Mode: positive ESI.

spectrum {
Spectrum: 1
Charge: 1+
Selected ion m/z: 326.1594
80.0496	0.14 [C5H6N+]
88.0393	0.33 [C3H6NO2+]
95.0855	0.12 [C7H11+]
102.0549	0.10 [C4H8NO2+]
126.0549	0.11 [C6H8NO2+]
152.0706	0.13 [C8H10NO2+]
161.0961	0.13 [C11H13O+]
202.1225	0.17 [C13H16NO+]
220.1333	0.18 [C13H18NO2+]
248.1279	0.19 [C14H18NO3+ (C2H6O3 lost)]
266.1384	0.64 [C14H20NO4+ (C2H4O2 lost)]
280.1539	0.15 [C15H22NO4+ (CH2O2 lost)]
308.1483	0.10 [C16H22NO5+ (H2O lost)]
326.1595	1.00 [precursor]
}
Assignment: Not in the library, but it fragments like 3-Pyrrolidineacetic acid, 2-carboxy-4-[(1Z,3E,5R)-5-carboxy-1-methyl-1,3-hexadien-1-yl]-, (2S,3S,4S)- (CC(=CC=CC(C)C(=O)O)C1CNC(C(=O)O)C1CC(=O)O) offset by +14.0157 = +CH2. (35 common, 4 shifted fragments) Ion C16H24NO6+, neutral C16H23NO6. Reads as one more CH2 (methylated form or homolog). The link is tentative. It comes off at 3.5 min.

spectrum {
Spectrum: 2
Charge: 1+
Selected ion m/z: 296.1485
94.0651	0.17 [C6H8N+]
132.0807	0.07 [C9H10N+]
162.1027	0.81
164.0705	0.12 [C9H10NO2+]
178.0863	0.70 [C10H12NO2+]
206.0812	0.08 [C11H12NO3+ (C4H10O2 lost)]
222.1492	0.05 [C13H20NO2+ (C2H2O3 lost)]
224.0919	1.00 [C11H14NO4+ (C4H8O lost)]
250.1066	0.06 [C13H16NO4+ (C2H6O lost)]
250.1438	0.06 [C14H20NO3+ (CH2O2 lost)]
264.1217	0.07
278.1026	0.15
278.1426	0.11
278.1805	0.07
}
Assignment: Ion formula C15H22NO5+; adduct and structure open. It comes off at 3.5 min.

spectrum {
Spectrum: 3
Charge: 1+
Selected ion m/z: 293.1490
84.0809	0.04 [C5H10N+]
124.0755	0.04 [C7H10NO+]
152.0703	0.04 [C8H10NO2+]
201.1227	0.04 [C9H17N2O3+ (C6H4O lost)]
204.1387	0.03 [C13H18NO+ (C2H3NO3 lost)]
230.1175	0.03 [C14H16NO2+ (CH5NO2 lost)]
233.1311	0.04
247.1430	0.05
248.1282	0.05 [C14H18NO3+ (CH3NO lost)]
261.1233	0.12 [C14H17N2O3+ (CH4O lost)]
275.1012	0.06
275.1381	0.18 [C15H19N2O3+ (H2O lost)]
276.1218	0.05
293.1499	1.00 [precursor]
}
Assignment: Ion formula C15H21N2O4+; adduct and structure open. It comes off at 3.5 min.

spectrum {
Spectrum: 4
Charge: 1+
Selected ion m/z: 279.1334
124.0758	0.05 [C7H10NO+]
138.0915	0.04 [C8H12NO+]
173.0960	0.04 [C12H13O+]
219.1133	0.05 [C12H15N2O2+ (C2H4O2 lost)]
229.0986	0.09
233.1301	0.04
234.1128	0.05 [C13H16NO3+ (CH3NO lost)]
243.1133	0.04 [C14H15N2O2+ (2 H2O lost)]
247.1080	0.16 [C13H15N2O3+ (CH4O lost)]
247.1446	0.08
261.1231	0.30 [C14H17N2O3+ (H2O lost)]
261.1592	0.11
262.1074	0.05 [C14H16NO4+ (NH3 lost)]
279.1342	1.00 [precursor]
}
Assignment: Ion formula C14H19N2O4+; adduct and structure open. It comes off at 3.5 min.

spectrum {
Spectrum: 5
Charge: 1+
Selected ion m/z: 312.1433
80.0497	0.08 [C5H6N+]
95.0855	0.09 [C7H11+]
152.0707	0.08 [C8H10NO2+]
161.0963	0.14 [C11H13O+]
175.0754	0.08
193.1225	0.11 [C12H17O2+]
202.1225	0.09 [C13H16NO+]
203.1065	0.08 [C13H15O2+]
207.1017	0.09 [C12H15O3+]
220.1332	0.13 [C13H18NO2+ (C2H4O4 lost)]
248.1280	0.22 [C14H18NO3+ (CH2O2 + H2O lost)]
266.1384	0.67 [C14H20NO4+ (CH2O2 lost)]
294.1334	0.15 [C15H20NO5+ (H2O lost)]
312.1436	1.00 [precursor]
}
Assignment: Level 2: 3-Pyrrolidineacetic acid, 2-carboxy-4-[(1Z,3E,5R)-5-carboxy-1-methyl-1,3-hexadien-1-yl]-, (2S,3S,4S)- | C15H21NO6 | [M+H]+ | CC(=CC=CC(C)C(=O)O)C1CNC(C(=O)O)C1CC(=O)O. Belongs to Organic acids and derivatives > Carboxylic acids and derivatives. It comes off at 3.6 min.

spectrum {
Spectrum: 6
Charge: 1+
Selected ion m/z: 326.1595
80.0497	0.07 [C5H6N+]
88.0394	0.24 [C3H6NO2+]
152.0702	0.07 [C8H10NO2+]
161.0962	0.07 [C11H13O+]
202.1228	0.10 [C13H16NO+]
207.1014	0.06 [C12H15O3+]
220.1331	0.10 [C13H18NO2+]
234.1126	0.08 [C13H16NO3+ (C3H8O3 lost)]
248.1283	0.11 [C14H18NO3+ (C2H6O3 lost)]
266.1383	0.39 [C14H20NO4+ (C2H4O2 lost)]
280.1544	0.16 [C15H22NO4+ (CH2O2 lost)]
308.1134	0.13
308.1497	0.13 [C16H22NO5+ (H2O lost)]
326.1601	1.00 [precursor]
}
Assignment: Likely formula C16H23NO6 ([M+H]+, ion C16H24NO6+). It comes off at 3.6 min.

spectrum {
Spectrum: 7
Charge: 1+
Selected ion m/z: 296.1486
94.0652	0.17 [C6H8N+]
103.0391	0.03
121.0648	0.03
132.0808	0.06 [C9H10N+]
164.0707	0.09 [C9H10NO2+]
178.0863	0.65 [C10H12NO2+]
206.0814	0.06 [C11H12NO3+ (C4H10O2 lost)]
224.0920	1.00 [C11H14NO4+ (C4H8O lost)]
296.1490	0.26 [precursor]
}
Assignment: Ion formula C15H22NO5+; adduct and structure open. It comes off at 3.6 min.

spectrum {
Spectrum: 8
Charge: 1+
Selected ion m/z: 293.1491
124.0759	0.04 [C7H10NO+]
136.0759	0.05 [C8H10NO+]
138.0913	0.05 [C8H12NO+]
163.0867	0.06 [C9H11N2O+]
176.1069	0.03 [C11H14NO+]
216.1024	0.08 [C13H14NO2+ (C2H7NO2 lost)]
233.1316	0.05
247.1434	0.08 [C14H19N2O2+ (CH2O2 lost)]
248.1279	0.12 [C14H18NO3+ (CH3NO lost)]
261.1231	0.17 [C14H17N2O3+ (CH4O lost)]
275.1017	0.06
275.1384	0.16 [C15H19N2O3+ (H2O lost)]
276.1230	0.07 [C15H18NO4+ (NH3 lost)]
293.1504	1.00 [precursor]
}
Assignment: Ion formula C15H21N2O4+; adduct and structure open. It comes off at 3.6 min.

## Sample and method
Source given for the study: environmental samples
Instrument: Q Exactive
Study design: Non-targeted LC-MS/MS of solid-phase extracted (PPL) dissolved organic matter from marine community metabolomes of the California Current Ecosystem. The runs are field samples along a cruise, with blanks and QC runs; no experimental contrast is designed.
Run details: latitude and longitude as deposited: 34.85 N, 121.55 W; material: seawater dissolved organic matter; extract: PPL solid-phase extraction, methanol elution; method: C18 reverse phase, positive ESI, Q Exactive
Project: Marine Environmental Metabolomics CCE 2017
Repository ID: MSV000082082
